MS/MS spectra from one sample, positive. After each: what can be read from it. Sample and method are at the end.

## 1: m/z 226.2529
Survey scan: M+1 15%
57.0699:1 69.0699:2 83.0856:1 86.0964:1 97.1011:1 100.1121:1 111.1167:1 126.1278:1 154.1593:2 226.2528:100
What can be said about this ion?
Likely formula C15H31N ([M+H]+, ion C15H32N+). (p = 0.88). It comes off at 402 s. CE 21.
Peak assignments: m/z 57.0699 C4H9+; m/z 69.0699 C5H9+; m/z 83.0856 C6H11+; m/z 86.0964 C5H12N+; m/z 97.1011 C7H13+; m/z 100.1121 C6H14N+; m/z 111.1167 C8H15+; m/z 126.1278 C8H16N+; m/z 154.1593 C10H20N+ (loss of C5H12); m/z 226.2528 C15H32N+ precursor

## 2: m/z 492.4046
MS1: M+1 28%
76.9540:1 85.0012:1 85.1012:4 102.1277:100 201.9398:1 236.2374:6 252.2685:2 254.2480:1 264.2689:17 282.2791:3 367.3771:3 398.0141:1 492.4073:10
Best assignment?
Tentative composition C30H54NO4+. (p = 0.74). It comes off at 417 s. CE 21.
Peak assignments: m/z 102.1277 C6H16N+; m/z 236.2374 C16H30N+; m/z 264.2689 C18H34N+; m/z 492.4073 C30H54NO4+ precursor
Structure candidates for C30H53NO4 [M+H]+, most likely first: CCCCCCNC(=O)CCC(C)C1CCC2C3C(O)CC4CC(O)CCC4(C)C3CC(O)C12C: 0.41; CCCCCCNC(=O)CCC(C)C1CCC2C3C(O)C(O)C4CC(O)CCC4(C)C3CCC12C (in silico): 0.07; none of these: 0.52

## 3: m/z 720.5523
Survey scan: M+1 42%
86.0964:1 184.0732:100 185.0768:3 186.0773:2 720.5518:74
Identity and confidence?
Lipid PC 31:0 (C39H78NO8P, [M+H]+); chains and positions are not fixed. (p = 0.99). It comes off at 422 s. CE 21.
Peak assignments: m/z 184.0732 C5H15NO4P+; m/z 720.5518 C39H79NO8P+ precursor

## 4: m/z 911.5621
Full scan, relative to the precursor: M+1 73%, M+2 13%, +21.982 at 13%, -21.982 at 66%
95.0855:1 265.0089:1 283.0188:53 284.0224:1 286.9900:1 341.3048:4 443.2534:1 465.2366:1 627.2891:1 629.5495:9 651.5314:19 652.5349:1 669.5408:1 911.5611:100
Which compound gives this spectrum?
Lipid PI 38:3 (C47H85O13P, [M+Na]+); chains and positions are not fixed. (p = 0.96). It comes off at 422 s. CE 21.
Peak assignments: m/z 283.0188 C6H13NaO9P+; m/z 341.3048 C21H41O3+; m/z 911.5611 C47H85NaO13P+ precursor

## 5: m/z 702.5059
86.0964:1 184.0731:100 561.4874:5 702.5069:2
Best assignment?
The ion is C38H73NO8P+. Likely class: Glycerophospholipids. (p = 0.95). It comes off at 413 s. CE 21.
Peak assignments: m/z 184.0731 C5H15NO4P+; m/z 561.4874 C36H65O4+; m/z 702.5069 C38H73NO8P+ precursor

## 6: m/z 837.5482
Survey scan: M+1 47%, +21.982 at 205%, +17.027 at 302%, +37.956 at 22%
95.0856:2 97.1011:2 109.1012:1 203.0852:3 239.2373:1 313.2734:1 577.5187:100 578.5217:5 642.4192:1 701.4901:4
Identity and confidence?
Likely formula C43H81O13P ([M+H]+, ion C43H82O13P+). Likely class: Glycerophospholipids. (p = 0.96). It comes off at 395 s. CE 21.
Peak assignments: m/z 577.5187 C37H69O4+

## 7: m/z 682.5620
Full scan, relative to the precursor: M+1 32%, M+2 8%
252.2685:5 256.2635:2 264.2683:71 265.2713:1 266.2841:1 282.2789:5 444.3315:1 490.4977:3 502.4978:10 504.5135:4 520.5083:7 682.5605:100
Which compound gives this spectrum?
The ion is C40H76NO7+. Likely class: Sphingolipids. (p = 1.00). It comes off at 406 s. CE 21.
Peak assignments: m/z 252.2685 C17H34N+; m/z 264.2683 C18H34N+; m/z 282.2789 C18H36NO+; m/z 502.4978 C34H64NO+; m/z 504.5135 C34H66NO+; m/z 520.5083 C34H66NO2+; m/z 682.5605 C40H76NO7+ precursor

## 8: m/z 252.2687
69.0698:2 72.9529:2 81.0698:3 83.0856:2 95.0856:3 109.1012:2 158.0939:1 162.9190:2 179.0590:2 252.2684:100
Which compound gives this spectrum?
The ion is C17H34N+. (p = 0.96). It comes off at 413 s. CE 21.
Peak assignments: m/z 69.0698 C5H9+; m/z 81.0698 C6H9+; m/z 83.0856 C6H11+; m/z 95.0856 C7H11+; m/z 109.1012 C8H13+; m/z 252.2684 C17H34N+ precursor

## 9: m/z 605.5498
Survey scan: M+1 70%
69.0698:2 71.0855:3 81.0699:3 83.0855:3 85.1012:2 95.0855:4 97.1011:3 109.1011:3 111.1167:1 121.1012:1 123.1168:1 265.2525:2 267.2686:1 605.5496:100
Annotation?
The ion is C39H73O4+. Likely class: Glycerolipids. (p = 1.00). It comes off at 422 s. CE 21.
Peak assignments: m/z 69.0698 C5H9+; m/z 71.0855 C5H11+; m/z 81.0699 C6H9+; m/z 83.0855 C6H11+; m/z 85.1012 C6H13+; m/z 95.0855 C7H11+; m/z 97.1011 C7H13+; m/z 109.1011 C8H13+; m/z 111.1167 C8H15+; m/z 121.1012 C9H13+; m/z 123.1168 C9H15+; m/z 265.2525 C18H33O+; m/z 267.2686 C18H35O+; m/z 605.5496 C39H73O4+ precursor

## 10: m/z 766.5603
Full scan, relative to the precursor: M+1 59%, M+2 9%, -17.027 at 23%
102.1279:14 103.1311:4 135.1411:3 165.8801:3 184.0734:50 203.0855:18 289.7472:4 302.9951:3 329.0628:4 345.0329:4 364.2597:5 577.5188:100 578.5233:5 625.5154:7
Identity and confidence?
The ion is C40H81NO10P+. Likely class: Glycerophospholipids. (p = 0.94). It comes off at 403 s. CE 21.
Peak assignments: m/z 184.0734 C5H15NO4P+; m/z 203.0855 C16H11+; m/z 577.5188 C37H69O4+; m/z 625.5154 C34H74O7P+

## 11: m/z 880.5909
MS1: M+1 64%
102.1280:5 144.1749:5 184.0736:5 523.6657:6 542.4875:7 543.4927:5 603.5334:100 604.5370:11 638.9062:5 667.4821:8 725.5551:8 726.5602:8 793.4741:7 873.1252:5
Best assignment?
Lipid: PI 36:2 (C45H83O13P, [M+NH4]+). It comes off at 408 s. CE 21.
Peak assignments: m/z 102.1280 C6H16N+; m/z 144.1749 C9H22N+; m/z 603.5334 C39H71O4+; m/z 725.5551 C42H77O9+

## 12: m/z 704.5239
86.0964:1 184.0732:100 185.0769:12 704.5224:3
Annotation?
Likely formula C38H74NO8P ([M+H]+, ion C38H75NO8P+). Likely class: Glycerophospholipids. (p = 1.00). It comes off at 412 s. CE 21.
Peak assignments: m/z 184.0732 C5H15NO4P+; m/z 704.5224 C38H75NO8P+ precursor

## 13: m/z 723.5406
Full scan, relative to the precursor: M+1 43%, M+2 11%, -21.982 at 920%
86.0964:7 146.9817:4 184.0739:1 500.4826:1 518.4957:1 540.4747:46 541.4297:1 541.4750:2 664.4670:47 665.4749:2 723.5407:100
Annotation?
Lipid SM 34:2;O2 (C39H77N2O6P, [M+Na]+); chains and positions are not fixed. (p = 0.98). It comes off at 388 s. CE 21.
Peak assignments: m/z 86.0964 C5H12N+; m/z 146.9817 C2H5NaO4P+; m/z 540.4747 C34H63NNaO2+; m/z 664.4670 C36H68NNaO6P+ (loss of C3H9N); m/z 723.5407 C39H77N2NaO6P+ precursor

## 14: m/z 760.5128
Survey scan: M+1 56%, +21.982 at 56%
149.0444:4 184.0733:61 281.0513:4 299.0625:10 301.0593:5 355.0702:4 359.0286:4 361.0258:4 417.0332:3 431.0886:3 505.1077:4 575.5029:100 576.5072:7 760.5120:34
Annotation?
Level 3: PS 34:2 | C40H74NO10P | [M+H]+. It comes off at 393 s. CE 21.
Peak assignments: m/z 149.0444 C5H9O5+; m/z 575.5029 C37H67O4+; m/z 760.5120 C40H75NO10P+ precursor

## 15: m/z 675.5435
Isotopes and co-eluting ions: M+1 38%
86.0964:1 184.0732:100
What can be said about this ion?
Likely formula C37H75N2O6P ([M+H]+, ion C37H76N2O6P+). (p = 0.95). It comes off at 391 s. CE 21.
Peak assignments: m/z 184.0732 C5H15NO4P+

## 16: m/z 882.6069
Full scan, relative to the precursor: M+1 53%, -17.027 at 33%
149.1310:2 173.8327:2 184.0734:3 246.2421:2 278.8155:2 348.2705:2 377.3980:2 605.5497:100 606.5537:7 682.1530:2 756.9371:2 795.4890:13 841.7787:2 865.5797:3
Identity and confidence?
PI 36:1, C45H85O13P, [M+NH4]+; phosphatidylinositol by its class-specific fragments. It comes off at 421 s. CE 21.
Peak assignments: m/z 605.5497 C39H73O4+

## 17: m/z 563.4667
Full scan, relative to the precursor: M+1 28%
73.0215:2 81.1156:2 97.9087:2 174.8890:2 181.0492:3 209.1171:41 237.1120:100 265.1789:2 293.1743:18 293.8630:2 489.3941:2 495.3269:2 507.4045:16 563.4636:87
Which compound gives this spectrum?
Likely formula C35H62O5 ([M+H]+, ion C35H63O5+). (p = 0.74). It comes off at 397 s. CE 21.
Peak assignments: m/z 209.1171 C12H17O3+; m/z 237.1120 C13H17O4+; m/z 293.1743 C17H25O4+; m/z 507.4045 C31H55O5+ (loss of C4H8); m/z 563.4636 C35H63O5+ precursor

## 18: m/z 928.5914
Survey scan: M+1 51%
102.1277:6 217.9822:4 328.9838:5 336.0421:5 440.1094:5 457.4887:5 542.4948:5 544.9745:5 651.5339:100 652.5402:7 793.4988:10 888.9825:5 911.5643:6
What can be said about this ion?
[M+NH4]+ of PI 40:6, C49H83O13P (rule-based lipid annotation). It comes off at 404 s. CE 21.
Peak assignments: m/z 102.1277 C6H16N+; m/z 336.0421 C18H11NO4P+; m/z 440.1094 C19H23NO9P+; m/z 911.5643 C49H84O13P+ (loss of NH3)

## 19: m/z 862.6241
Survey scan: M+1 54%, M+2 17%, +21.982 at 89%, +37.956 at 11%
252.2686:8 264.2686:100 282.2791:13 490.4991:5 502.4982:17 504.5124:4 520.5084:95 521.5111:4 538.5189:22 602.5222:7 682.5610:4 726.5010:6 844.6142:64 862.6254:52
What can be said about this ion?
The ion is C46H88NO13+. Likely class: Sphingolipids. (p = 1.00). It comes off at 391 s. CE 21.
Peak assignments: m/z 252.2686 C17H34N+; m/z 264.2686 C18H34N+; m/z 282.2791 C18H36NO+; m/z 490.4991 C33H64NO+; m/z 502.4982 C34H64NO+; m/z 504.5124 C34H66NO+; m/z 520.5084 C34H66NO2+; m/z 538.5189 C34H68NO3+; m/z 682.5610 C40H76NO7+; m/z 726.5010 C36H72NO13+; m/z 844.6142 C46H86NO12+ (loss of H2O); m/z 862.6254 C46H88NO13+ precursor

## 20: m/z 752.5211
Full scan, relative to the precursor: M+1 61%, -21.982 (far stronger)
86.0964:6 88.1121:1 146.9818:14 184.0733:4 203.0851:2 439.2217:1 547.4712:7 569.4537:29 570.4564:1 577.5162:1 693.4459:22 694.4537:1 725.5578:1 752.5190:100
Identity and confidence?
Likely formula C40H76NO8P ([M+Na]+, ion C40H76NNaO8P+). Likely class: Glycerophospholipids. (p = 0.96). It comes off at 410 s. CE 21.
Peak assignments: m/z 86.0964 C5H12N+; m/z 146.9818 C2H5NaO4P+; m/z 203.0851 C16H11+; m/z 693.4459 C37H67NaO8P+ (loss of C3H9N); m/z 752.5190 C40H76NNaO8P+ precursor

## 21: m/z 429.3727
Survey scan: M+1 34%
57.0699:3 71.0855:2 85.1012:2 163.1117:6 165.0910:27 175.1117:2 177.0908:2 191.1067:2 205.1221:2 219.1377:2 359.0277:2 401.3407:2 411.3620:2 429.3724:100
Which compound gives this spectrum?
The ion is C29H49O2+. Likely class: Prenol lipids. (p = 0.99). It comes off at 397 s. CE 21.
Peak assignments: m/z 57.0699 C4H9+; m/z 71.0855 C5H11+; m/z 85.1012 C6H13+; m/z 163.1117 C11H15O+; m/z 165.0910 C10H13O2+; m/z 175.1117 C12H15O+; m/z 177.0908 C11H13O2+; m/z 191.1067 C12H15O2+; m/z 205.1221 C13H17O2+; m/z 219.1377 C14H19O2+; m/z 401.3407 C27H45O2+ (loss of C2H4); m/z 411.3620 C29H47O+ (loss of H2O); m/z 429.3724 C29H49O2+ precursor

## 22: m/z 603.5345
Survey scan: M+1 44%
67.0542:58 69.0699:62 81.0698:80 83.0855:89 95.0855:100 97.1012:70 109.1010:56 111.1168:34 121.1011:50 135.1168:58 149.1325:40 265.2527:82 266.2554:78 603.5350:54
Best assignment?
The ion is C39H71O4+. Likely class: Glycerolipids. (p = 1.00). It comes off at 401 s. CE 21.
Peak assignments: m/z 67.0542 C5H7+; m/z 69.0699 C5H9+; m/z 81.0698 C6H9+; m/z 83.0855 C6H11+; m/z 95.0855 C7H11+; m/z 97.1012 C7H13+; m/z 109.1010 C8H13+; m/z 111.1168 C8H15+; m/z 121.1011 C9H13+; m/z 135.1168 C10H15+; m/z 149.1325 C11H17+; m/z 265.2527 C18H33O+; m/z 603.5350 C39H71O4+ precursor

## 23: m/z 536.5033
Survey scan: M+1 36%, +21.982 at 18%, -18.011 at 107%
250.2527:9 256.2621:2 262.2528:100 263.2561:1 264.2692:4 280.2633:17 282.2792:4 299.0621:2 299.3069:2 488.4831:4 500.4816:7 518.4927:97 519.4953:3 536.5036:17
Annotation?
Likely formula C34H65NO3 ([M+H]+, ion C34H66NO3+). Likely class: Sphingolipids. (p = 1.00). It comes off at 423 s. CE 21.
Peak assignments: m/z 250.2527 C17H32N+; m/z 262.2528 C18H32N+; m/z 280.2633 C18H34NO+; m/z 282.2792 C18H36NO+; m/z 488.4831 C33H62NO+ (loss of CH4O2); m/z 500.4816 C34H62NO+ (loss of 2 H2O); m/z 518.4927 C34H64NO2+ (loss of H2O); m/z 536.5036 C34H66NO3+ precursor

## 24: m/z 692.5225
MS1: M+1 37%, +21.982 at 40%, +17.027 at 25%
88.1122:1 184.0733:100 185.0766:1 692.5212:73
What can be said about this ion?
Likely formula C37H74NO8P ([M+H]+, ion C37H75NO8P+). Likely class: Glycerophospholipids. (p = 0.99). It comes off at 412 s. CE 21.
Peak assignments: m/z 184.0733 C5H15NO4P+; m/z 692.5212 C37H75NO8P+ precursor

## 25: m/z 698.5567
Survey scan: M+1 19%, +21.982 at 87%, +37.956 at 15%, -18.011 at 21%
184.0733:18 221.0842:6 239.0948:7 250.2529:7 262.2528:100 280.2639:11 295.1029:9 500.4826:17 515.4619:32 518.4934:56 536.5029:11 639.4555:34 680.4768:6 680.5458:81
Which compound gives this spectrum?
Likely formula C40H75NO8 ([M+H]+, ion C40H76NO8+). Likely class: Sphingolipids. (p = 0.94). It comes off at 388 s. CE 21.
Peak assignments: m/z 184.0733 C9H12O4+•; m/z 250.2529 C17H32N+; m/z 262.2528 C18H32N+; m/z 280.2639 C18H34NO+; m/z 500.4826 C34H62NO+; m/z 518.4934 C34H64NO2+; m/z 536.5029 C34H66NO3+; m/z 680.5458 C40H74NO7+ (loss of H2O)

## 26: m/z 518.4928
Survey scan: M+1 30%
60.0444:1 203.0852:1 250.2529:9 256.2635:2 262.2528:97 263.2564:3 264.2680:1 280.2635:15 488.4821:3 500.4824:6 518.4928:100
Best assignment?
The ion is C34H64NO2+. Likely class: Sphingolipids. (p = 1.00) May be an in-source fragment of scan 23. It comes off at 422 s. CE 21.
Peak assignments: m/z 250.2529 C17H32N+; m/z 262.2528 C18H32N+; m/z 280.2635 C18H34NO+; m/z 500.4824 C34H62NO+ (loss of H2O); m/z 518.4928 C34H64NO2+ precursor

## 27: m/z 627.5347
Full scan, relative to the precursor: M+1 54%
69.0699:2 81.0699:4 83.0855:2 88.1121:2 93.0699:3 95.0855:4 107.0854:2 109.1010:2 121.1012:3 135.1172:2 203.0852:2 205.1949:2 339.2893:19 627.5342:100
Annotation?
The ion is C41H71O4+. Likely class: Glycerolipids. (p = 0.98). It comes off at 402 s. CE 21.
Peak assignments: m/z 69.0699 C5H9+; m/z 81.0699 C6H9+; m/z 83.0855 C6H11+; m/z 93.0699 C7H9+; m/z 95.0855 C7H11+; m/z 107.0854 C8H11+; m/z 109.1010 C8H13+; m/z 121.1012 C9H13+; m/z 135.1172 C10H15+; m/z 203.0852 C16H11+; m/z 205.1949 C15H25+; m/z 339.2893 C21H39O3+; m/z 627.5342 C41H71O4+ precursor

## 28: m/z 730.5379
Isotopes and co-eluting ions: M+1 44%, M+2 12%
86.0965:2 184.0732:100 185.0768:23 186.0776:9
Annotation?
The ion is C40H77NO8P+. Likely class: Glycerophospholipids. (p = 0.99). It comes off at 400 s. CE 21.
Peak assignments: m/z 184.0732 C5H15NO4P+

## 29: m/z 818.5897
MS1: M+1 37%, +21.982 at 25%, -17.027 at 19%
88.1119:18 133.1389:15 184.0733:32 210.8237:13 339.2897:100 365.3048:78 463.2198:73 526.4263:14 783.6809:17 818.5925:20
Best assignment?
The ion is C44H85NO10P+. Likely class: Glycerophospholipids. (p = 0.99). It comes off at 395 s. CE 21.
Peak assignments: m/z 184.0733 C5H15NO4P+; m/z 339.2897 C21H39O3+; m/z 365.3048 C23H41O3+; m/z 818.5925 C44H85NO10P+ precursor

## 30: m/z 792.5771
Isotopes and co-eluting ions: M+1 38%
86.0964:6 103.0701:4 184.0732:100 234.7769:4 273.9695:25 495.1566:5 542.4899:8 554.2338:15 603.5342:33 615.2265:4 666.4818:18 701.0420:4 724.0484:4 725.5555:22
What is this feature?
Formula only (level 4): ion C42H83NO10P+; adduct uncertain. It comes off at 411 s. CE 21.
Peak assignments: m/z 86.0964 C5H12N+; m/z 184.0732 C5H15NO4P+; m/z 603.5342 C39H71O4+

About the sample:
Organism or sample type: Homo sapiens; human cytomegalovirus
Mass spectrometer: Thermo Orbitrap Exploris 240
Study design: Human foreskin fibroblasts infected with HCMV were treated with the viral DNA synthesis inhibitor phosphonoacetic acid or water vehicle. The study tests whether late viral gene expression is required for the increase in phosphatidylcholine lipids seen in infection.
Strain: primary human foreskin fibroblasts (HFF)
Treatment: HCMV infection with vehicle (water)
Method: positive mode, reversed phase C18
Material: cultured primary fibroblast cells
Time: 72 hours post infection
Project: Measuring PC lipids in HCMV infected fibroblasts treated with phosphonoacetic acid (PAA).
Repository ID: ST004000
